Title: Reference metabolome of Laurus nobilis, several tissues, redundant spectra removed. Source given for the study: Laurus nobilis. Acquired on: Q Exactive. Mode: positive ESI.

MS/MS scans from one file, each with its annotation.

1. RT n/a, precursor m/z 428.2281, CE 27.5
- high, 25-100%: 159.1170 [C12H15+]	161.1326 [C12H17+]	193.0854	249.1486 [C15H21O3+]
- mid, 5-25%: 81.0706 [C6H9+]	105.0703 [C8H9+]	119.0859 [C9H11+]	131.0856 [C10H11+]	143.0856 [C11H11+]	157.1016 [C12H13+]	185.1329 [C14H17+]	213.1271 [C15H17O+]	231.1381 [C15H19O2+]	274.1689
Annotation: C21H34NO8+; most likely C21H30O8 as [M+NH4]+. No structure assigned. Confidence 0.99.

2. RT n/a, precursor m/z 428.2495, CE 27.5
- high, 25-100%: 57.0344 [C3H5O+]	69.0343 [C4H5O+]	73.0292 [C3H5O2+]	85.0291 [C4H5O2+]	97.0290 [C5H5O2+]	115.0395 [C5H7O3+]	127.0392 [C6H7O3+]	139.0392 [C7H7O3+]	140.0424	145.0498 [C6H9O4+]
- mid, 5-25%: 61.0293 [C2H5O2+]	109.0288 [C6H5O2+]	133.0496 [C5H9O4+]	163.0603 [C6H11O5+]
Annotation: C18H38NO10+; most likely C18H34O10 as [M+NH4]+. No structure assigned. Confidence 0.97.
Candidates for C18H34O10 [M+NH4]+, with the chance of each: CCCCCCCOC1OC(COC2OCC(O)C(O)C2O)C(O)C(O)C1O (in silico) (0.20); none of these (0.80)

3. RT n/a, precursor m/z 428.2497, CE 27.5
- high, 25-100%: 57.0345 [C3H5O+]	69.0344 [C4H5O+]	73.0293 [C3H5O2+]	85.0291 [C4H5O2+]	97.0291 [C5H5O2+]	115.0394 [C5H7O3+]	127.0393 [C6H7O3+]	139.0392 [C7H7O3+]	145.0498 [C6H9O4+]
- mid, 5-25%: 61.0294 [C2H5O2+]	109.0289 [C6H5O2+]	133.0497 [C5H9O4+]	140.0426	163.0603 [C6H11O5+]
Annotation: C18H38NO10+; most likely C18H34O10 as [M+NH4]+. No structure assigned. Confidence 0.98.
Candidates for C18H34O10 [M+NH4]+, with the chance of each: CCCCCCCOC1OC(COC2OCC(O)C(O)C2O)C(O)C(O)C1O (in silico) (0.20); none of these (0.80)

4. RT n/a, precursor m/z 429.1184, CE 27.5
- high, 25-100%: 139.0392 [C7H7O3+]	429.1187 [C22H21O9+ (precursor)]
- mid, 5-25%: 111.0446 [C6H7O2+]	163.0392 [C9H7O3+]	291.0865 [C15H15O6+]
- low, 0-5%: 181.0652	199.0757 [C13H11O2+]	215.0705	227.0702 [C14H11O3+]	245.0811
Annotation: The ion is C22H21O9+. Confidence 0.99.

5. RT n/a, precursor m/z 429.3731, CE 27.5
- high, 25-100%: 165.0913 [C10H13O2+]	429.3731 [C29H49O2+ (precursor)]
- mid, 5-25%: 57.0708 [C4H9+]	71.0864 [C5H11+]	81.0706 [C6H9+]	85.1019 [C6H13+]	95.0862 [C7H11+]	109.1017 [C8H13+]	137.0963 [C9H13O+]	149.0963 [C10H13O+]	163.1120 [C11H15O+]	177.0912 [C11H13O2+]	191.1068 [C12H15O2+]	205.1225 [C13H17O2+]
Annotation: The ion is C29H49O2+. Likely class: Prenol lipids. Confidence 0.99.
Candidates, with the chance of each: Cc1c(C)c2c(c(C)c1O)C=CC(C)(CCCC(C)CCCC(C)CCCC(C)C)O2 as [M+H]+ (0.12); Tocopherylquinone, CC1=C(C)C(=O)C(CCC(C)(O)CCCC(C)CCCC(C)CCCC(C)C)=C(C)C1=O as [M+H-H2O]+ (0.09); Cc1c(C)c2c(c(C)c1O)CCC(C)(CCCC(C)CCCC(C)CCCC(C)(C)O)O2 as [M+H-H2O]+ (0.04); 13-hydroxy-alpha-tocopherol, Cc1c(C)c2c(c(C)c1O)CCC(C)(CCCC(C)CCCC(C)CCCC(C)CO)O2 as [M+H-H2O]+ (0.03); none of these (0.72)

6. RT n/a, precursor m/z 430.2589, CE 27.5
- high, 25-100%: 81.0705 [C6H9+]	105.0703 [C8H9+]	143.0857 [C11H11+]	157.1013 [C12H13+]	185.1327 [C14H17+]	231.1380 [C15H19O2+]	249.1482 [C15H21O3+]
- mid, 5-25%: 91.0550 [C7H7+]	95.0860 [C7H11+]	119.0861 [C9H11+]	131.0858 [C10H11+]	145.1013 [C11H13+]	159.1176 [C12H15+]	213.1277 [C15H17O+]
Annotation: C25H36NO5+; most likely C25H32O5 as [M+NH4]+. No structure assigned. Confidence 0.94.

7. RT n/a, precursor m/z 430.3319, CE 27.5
- high, 25-100%: 81.0706 [C6H9+]	91.0548 [C7H7+]	93.0705 [C7H9+]	95.0861 [C7H11+]	105.0704 [C8H9+]	107.0860 [C8H11+]	119.0860 [C9H11+]	121.1013 [C9H13+]	131.0857 [C10H11+]	133.1011 [C10H13+]	157.1014 [C12H13+]	159.1171 [C12H15+]	161.1327 [C12H17+]	367.2637 [C25H35O2+ loss of C2H9NO]
Annotation: The ion is C27H44NO3+. Confidence 1.00.

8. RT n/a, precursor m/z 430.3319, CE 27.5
- high, 25-100%: 67.0551 [C5H7+]	69.0707 [C5H9+]	79.0550 [C6H7+]	81.0705 [C6H9+]	91.0546 [C7H7+]	93.0704 [C7H9+]	95.0861 [C7H11+]	105.0704 [C8H9+]	107.0860 [C8H11+]	119.0859 [C9H11+]	121.1017 [C9H13+]	165.0912 [C10H13O2+]	412.3209 [C27H42NO2+ loss of H2O]	430.3299 [C27H44NO3+ (precursor)]
Annotation: The ion is C27H44NO3+. Confidence 0.99.

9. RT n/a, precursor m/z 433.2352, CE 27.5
- high, 25-100%: 67.0551 [C5H7+]	79.0549 [C6H7+]	81.0706 [C6H9+]	93.0705 [C7H9+]	95.0861 [C7H11+]	98.9847 [H4O4P+]	107.0860 [C8H11+]	121.1015 [C9H13+]	261.2215 [C18H29O+]	335.2581 [C21H35O3+ loss of H3PO4]
- mid, 5-25%: 105.0703 [C8H9+]	109.1016 [C8H13+]	135.1171 [C10H15+]	155.0104 [C3H8O5P+]
Annotation: C21H38O7P+; most likely C21H37O7P as [M+H]+. No structure assigned. Confidence 0.92.

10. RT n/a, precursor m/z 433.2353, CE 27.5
- high, 25-100%: 67.0551 [C5H7+]	79.0550 [C6H7+]	81.0706 [C6H9+]	93.0704 [C7H9+]	95.0861 [C7H11+]	98.9847 [H4O4P+]	105.0703 [C8H9+]	107.0860 [C8H11+]	109.1017 [C8H13+]	261.2212 [C18H29O+]	335.2581 [C21H35O3+ loss of H3PO4]
- mid, 5-25%: 91.0548 [C7H7+]	119.0859 [C9H11+]	121.1014 [C9H13+]
Annotation: C21H38O7P+; most likely C21H37O7P as [M+H]+. No structure assigned. Likely class: Glycerophospholipids. Confidence 0.92.

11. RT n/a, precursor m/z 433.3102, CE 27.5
- high, 25-100%: 81.0706 [C6H9+]	105.0703 [C8H9+]	119.0859 [C9H11+]	131.0857 [C10H11+]	145.1013 [C11H13+]	159.1170 [C12H15+]	201.1639 [C15H21+]	433.3112 [C30H41O2+ (precursor)]
- mid, 5-25%: 91.0548 [C7H7+]	93.0705 [C7H9+]	95.0861 [C7H11+]	107.0860 [C8H11+]	161.1326 [C12H17+]	187.1483 [C14H19+]
Annotation: The ion is C30H41O2+. Confidence 1.00.

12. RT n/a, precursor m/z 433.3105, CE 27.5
- high, 25-100%: 81.0706 [C6H9+]	91.0549 [C7H7+]	93.0705 [C7H9+]	105.0704 [C8H9+]	107.0861 [C8H11+]	113.0003	119.0859 [C9H11+]	131.0857 [C10H11+]	135.1169 [C10H15+]	157.1012 [C12H13+]	159.1171 [C12H15+]	161.1327 [C12H17+]	169.0262	433.3112 [C30H41O2+ (precursor)]
Annotation: The ion is C30H41O2+. Confidence 1.00.

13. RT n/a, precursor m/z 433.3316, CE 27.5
- high, 25-100%: 55.0551 [C4H7+]	67.0551 [C5H7+]	69.0708 [C5H9+]	81.0706 [C6H9+]	83.0863 [C6H11+]	93.0706 [C7H9+]	95.0861 [C7H11+]	105.0704 [C8H9+]	107.0861 [C8H11+]	109.1016 [C8H13+]	119.0859 [C9H11+]	121.1015 [C9H13+]	145.1016 [C11H13+]	159.1168 [C12H15+]
Annotation: The ion is C27H45O4+. Confidence 1.00.

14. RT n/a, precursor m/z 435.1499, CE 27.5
- high, 25-100%: 127.0393 [C6H7O3+]
- mid, 5-25%: 85.0292 [C4H5O2+]	289.0915
- low, 0-5%: 71.0500 [C4H7O+]
Annotation: C18H27O12+; most likely C18H26O12 as [M+H]+. No structure assigned. Confidence 0.99.
Candidates for C18H26O12 [M+H]+, with the chance of each: Cc1occc(=O)c1OC1OC(COC2OC(C)C(O)C(O)C2O)C(O)C(O)C1O (in silico) (0.10); none of these (0.90)

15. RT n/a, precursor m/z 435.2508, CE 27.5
- high, 25-100%: 55.0551 [C4H7+]	67.0551 [C5H7+]	69.0708 [C5H9+]	79.0550 [C6H7+]	81.0706 [C6H9+]	93.0705 [C7H9+]	95.0861 [C7H11+]	98.9847 [H4O4P+]	105.0704 [C8H9+]	107.0860 [C8H11+]	109.1017 [C8H13+]	119.0860 [C9H11+]	159.1170 [C12H15+]	337.2737 [C21H37O3+ loss of H3PO4]
Annotation: C21H40O7P+; most likely C21H39O7P as [M+H]+. No structure assigned. Confidence 0.92.

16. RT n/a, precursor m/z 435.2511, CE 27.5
- high, 25-100%: 67.0551 [C5H7+]	79.0550 [C6H7+]	81.0707 [C6H9+]	91.0552 [C7H7+]	93.0707 [C7H9+]	95.0861 [C7H11+]	98.9848 [H4O4P+]	105.0704 [C8H9+]	109.1015 [C8H13+]	119.0860 [C9H11+]	155.0103 [C3H8O5P+]	159.1176 [C12H15+]	263.2370 [C18H31O+]	337.2738 [C21H37O3+ loss of H3PO4]
Annotation: C21H40O7P+; most likely C21H39O7P as [M+H]+. No structure assigned. Confidence 0.91.

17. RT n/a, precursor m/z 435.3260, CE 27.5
- high, 25-100%: 81.0706 [C6H9+]	95.0862 [C7H11+]	105.0705 [C8H9+]	107.0860 [C8H11+]	109.1016 [C8H13+]	119.0859 [C9H11+]	123.1172 [C9H15+]	131.0858 [C10H11+]	135.1171 [C10H15+]	145.1012 [C11H13+]	159.1172 [C12H15+]	161.1328 [C12H17+]	185.1328 [C14H17+]	435.3267 [C30H43O2+ (precursor)]
Annotation: The ion is C30H43O2+. Confidence 1.00.

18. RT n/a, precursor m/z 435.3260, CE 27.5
- high, 25-100%: 69.0708 [C5H9+]	81.0706 [C6H9+]	91.0549 [C7H7+]	93.0705 [C7H9+]	95.0861 [C7H11+]	105.0704 [C8H9+]	107.0861 [C8H11+]	109.1016 [C8H13+]	119.0858 [C9H11+]	121.1014 [C9H13+]	131.0857 [C10H11+]	159.1172 [C12H15+]	161.1329 [C12H17+]	435.3270 [C30H43O2+ (precursor)]
Annotation: The ion is C30H43O2+. Confidence 1.00.

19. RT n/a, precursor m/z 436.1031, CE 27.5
- high, 25-100%: 139.0391 [C7H7O3+]	238.0500 [C14H8NO3+]	298.0712 [C16H12NO5+]	376.0816 [C21H14NO6+ loss of C2H4O2]	418.0925 [C23H16NO7+ loss of H2O]	436.1032 [C23H18NO8+ (precursor)]
- mid, 5-25%: 180.0445	210.0554 [C13H8NO2+]	226.0498 [C13H8NO3+]	248.0340	256.0605 [C14H10NO4+]	266.0450 [C15H8NO4+]	330.0761 [C20H12NO4+]	386.0664 [C22H12NO6+ loss of CH6O2]
Annotation: C23H18NO8+; most likely C23H17NO8 as [M+H]+. No structure assigned. Confidence 0.91.

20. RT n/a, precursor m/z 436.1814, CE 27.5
- high, 25-100%: 107.0496 [C7H7O+]
- mid, 5-25%: 69.0344 [C4H5O+]	70.0660	73.0292 [C3H5O2+]	85.0291 [C4H5O2+]	97.0290 [C5H5O2+]	177.0547 [C10H9O3+]
- low, 0-5%: 57.0344 [C3H5O+]	79.0550 [C6H7+]	115.0394 [C5H7O3+]	137.0596	139.0391
Annotation: C18H30NO11+; most likely C18H26O11 as [M+NH4]+. No structure assigned. Confidence 0.93.
Candidates for C18H26O11 [M+NH4]+, with the chance of each: OCc1ccccc1OC1OC(COC2OCC(O)(CO)C2O)C(O)C(O)C1O (0.06); OCc1ccc(OC2OC(COC3OCC(O)(CO)C3O)C(O)C(O)C2O)cc1 (0.06); OCC1(O)COC(OCC2OC(OCc3ccc(O)cc3)C(O)C(O)C2O)C1O (0.06); OCC1OC(OCc2ccc(O)cc2)C(O)C(O)C1(O)C1OCC(O)(CO)C1O (0.04); none of these (0.78)

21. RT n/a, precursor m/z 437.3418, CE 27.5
- high, 25-100%: 239.1796 [C18H23+]	437.3424 [C30H45O2+ (precursor)]
- mid, 5-25%: 81.0707 [C6H9+]	93.0706 [C7H9+]	95.0861 [C7H11+]	105.0705 [C8H9+]	107.0860 [C8H11+]	117.0702 [C9H9+]	119.0859 [C9H11+]	161.1331 [C12H17+]	199.1483 [C15H19+]	229.1949 [C17H25+]	235.1694 [C15H23O2+]	419.3317 [C30H43O+ loss of H2O]
Annotation: The ion is C30H45O2+. Confidence 1.00.
Candidates for C30H48O4 [M+H-2H2O]+, with the chance of each: Hederagenin, CC1(C)CCC2(C(=O)O)CCC3(C)C(=CCC4C5(C)CCC(O)C(C)(CO)C5CCC43C)C2C1 (0.14); none of these (0.86)

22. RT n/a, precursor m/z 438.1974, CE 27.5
- high, 25-100%: 177.0550 [C10H9O3+]	181.0859 [C10H13O3+]	192.0784 [C11H12O3+•]	211.0969 [C11H15O4+]	223.0967 [C12H15O4+]	241.1075 [C12H17O5+]
- mid, 5-25%: 69.0342 [C4H5O+]	85.0291 [C4H5O2+]	151.0757 [C9H11O2+]	165.0553 [C9H9O3+]	167.0709 [C9H11O3+]	179.0708 [C10H11O3+]	196.0732 [C10H12O4+•]	226.0846
Annotation: C18H32NO11+; most likely C18H28O11 as [M+NH4]+. No structure assigned. Confidence 0.96.

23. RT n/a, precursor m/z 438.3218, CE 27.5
- high, 25-100%: 235.1694 [C15H23O2+]
- mid, 5-25%: 81.0707 [C6H9+]	91.0548 [C7H7+]	93.0704 [C7H9+]	95.0861 [C7H11+]	105.0703 [C8H9+]	107.0862 [C8H11+]	109.0653 [C7H9O+]	119.0857 [C9H11+]	121.1015 [C9H13+]	133.1016 [C10H13+]	159.1169 [C12H15+]	199.1488 [C15H19+]	217.1590 [C15H21O+]
Annotation: C25H44NO5+; most likely C25H40O5 as [M+NH4]+. No structure assigned. Confidence 0.94.

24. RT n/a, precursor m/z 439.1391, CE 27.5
- high, 25-100%: 119.0496 [C8H7O+]	147.0442 [C9H7O2+]
- mid, 5-25%: 91.0549 [C7H7+]	111.0446 [C6H7O2+]
Annotation: The ion is C24H23O8+. Confidence 0.98.

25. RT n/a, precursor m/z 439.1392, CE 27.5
- high, 25-100%: 119.0496 [C8H7O+]	147.0442 [C9H7O2+]
- mid, 5-25%: 91.0549 [C7H7+]	111.0445 [C6H7O2+]
Annotation: The ion is C24H23O8+. Confidence 0.98.

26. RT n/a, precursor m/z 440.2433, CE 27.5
- high, 25-100%: 91.0549 [C7H7+]	146.0729 [C10H10O+•]	147.0442 [C9H7O2+]	151.0755 [C9H11O2+]	157.1014 [C12H13+]	168.0936 [C13H12+•]	177.0911 [C11H13O2+]	183.1170 [C14H15+]	185.1328 [C14H17+]	211.1119 [C15H15O+]	229.1223 [C15H17O2+]	405.2065 [C26H29O4+ loss of H2O + NH3]	423.2169 [C26H31O5+ loss of NH3]
- mid, 5-25%: 148.0477
Annotation: The ion is best explained as C26H34NO5+.

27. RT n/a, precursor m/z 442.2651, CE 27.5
- high, 25-100%: 69.0343 [C4H5O+]	73.0292 [C3H5O2+]	85.0291 [C4H5O2+]	97.0290 [C5H5O2+]	115.0393 [C5H7O3+]	127.0392 [C6H7O3+]	133.0497 [C5H9O4+]	145.0497 [C6H9O4+]
- mid, 5-25%: 55.0187 [C3H3O+]	57.0344 [C3H5O+]	61.0293 [C2H5O2+]	81.0342 [C5H5O+]	109.0288 [C6H5O2+]	163.0605 [C6H11O5+]
Annotation: CCCCCCCCOC1OC(COC2OCC(O)C(O)C2O)C(O)C(O)C1O or a close isomer (C19H36O10, [M+NH4]+). Confidence 0.97.
Candidates for C19H36O10 [M+NH4]+, with the chance of each: CCCCCCCCOC1OC(COC2OCC(O)C(O)C2O)C(O)C(O)C1O (0.15); none of these (0.85)

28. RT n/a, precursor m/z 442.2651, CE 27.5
- high, 25-100%: 69.0343 [C4H5O+]	73.0292 [C3H5O2+]	85.0291 [C4H5O2+]	97.0290 [C5H5O2+]	115.0394 [C5H7O3+]	127.0392 [C6H7O3+]	145.0496 [C6H9O4+]
- mid, 5-25%: 57.0344 [C3H5O+]	61.0293 [C2H5O2+]	81.0342 [C5H5O+]	109.0290 [C6H5O2+]	133.0496 [C5H9O4+]	163.0605 [C6H11O5+]
- low, 0-5%: 139.0391
Annotation: Putatively 2-octoxy-6-[[(2S,3R,4S,5R)-3,4,5-trihydroxyoxan-2-yl]oxymethyl]oxane-3,4,5-triol (C19H36O10, [M+NH4]+): CCCCCCCCOC1OC(COC2OCC(O)C(O)C2O)C(O)C(O)C1O No standard was run, so an isomer is possible.

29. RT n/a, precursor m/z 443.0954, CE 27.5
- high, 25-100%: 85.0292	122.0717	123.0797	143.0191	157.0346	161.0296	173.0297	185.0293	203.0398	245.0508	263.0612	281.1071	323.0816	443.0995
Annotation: No confident match or formula.

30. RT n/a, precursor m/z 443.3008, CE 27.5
- high, 25-100%: 57.0708 [C4H9+]	67.0551 [C5H7+]	69.0707 [C5H9+]	71.0864 [C5H11+]	81.0706 [C6H9+]	83.0863 [C6H11+]	85.0291 [C4H5O2+]	85.1019 [C6H13+]	95.0862 [C7H11+]	109.1017 [C8H13+]	169.0499 [C8H9O4+]	239.2371 [C16H31O+]
- mid, 5-25%: 69.0343 [C4H5O+]	139.0391 [C7H7O3+]
Annotation: The ion is C24H43O7+. Likely class: Fatty Acyls. Confidence 0.99.

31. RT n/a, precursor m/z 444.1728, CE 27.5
- high, 25-100%: 136.0619 [C5H6N5+]
- mid, 5-25%: 69.0343 [C4H5O+]	85.0291 [C4H5O2+]	87.0447 [C4H7O2+]	114.0917 [C6H12NO+]	282.1197 [C11H16N5O4+]	444.1776 [C17H26N5O9+ (precursor)]
- low, 0-5%: 97.0289 [C5H5O2+]	147.0653 [C6H11O4+]
Annotation: C17H26N5O9+; most likely C17H25N5O9 as [M+H]+. No structure assigned. Likely class: Purine nucleosides. Confidence 0.95.
Candidates for C17H25N5O9 [M+H]+, with the chance of each: COC1C(OC2OC(CO)C(O)C(O)C2O)C(CO)OC1n1cnc2c(N)ncnc21 (in silico) (0.05); COC1C(CO)OC(n2cnc3c(N)ncnc32)C1OC1OC(CO)C(O)C(O)C1O (in silico) (0.05); none of these (0.90)

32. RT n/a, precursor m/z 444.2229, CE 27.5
- high, 25-100%: 142.0778 [C11H10+•]	157.1014 [C12H13+]	159.1171 [C12H15+]	219.1019 [C13H15O3+]	229.1229 [C15H17O2+]	247.1333 [C15H19O3+]	265.1438 [C15H21O4+]
- mid, 5-25%: 105.0705 [C8H9+]	129.0701 [C10H9+]	131.0856 [C10H11+]	155.0856 [C12H11+]	167.0706 [C9H11O3+]	183.1172 [C14H15+]	201.0914 [C13H13O2+]
Annotation: C21H34NO9+; most likely C21H30O9 as [M+NH4]+. No structure assigned. Confidence 1.00.

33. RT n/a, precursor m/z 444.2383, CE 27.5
- high, 25-100%: 137.0599 [C8H9O2+]
- mid, 5-25%: 91.0548 [C7H7+]	105.0704 [C8H9+]	107.0497 [C7H7O+]	107.0861 [C8H11+]	119.0857 [C9H11+]	131.0858 [C10H11+]	133.1015 [C10H13+]	147.0442 [C9H7O2+]	151.0755 [C9H11O2+]	163.0756 [C10H11O2+]	175.0759 [C11H11O2+]	180.0783 [C10H12O3+•]	203.0705 [C12H11O3+]
Annotation: Tentative composition C25H34NO6+. Confidence 0.77.
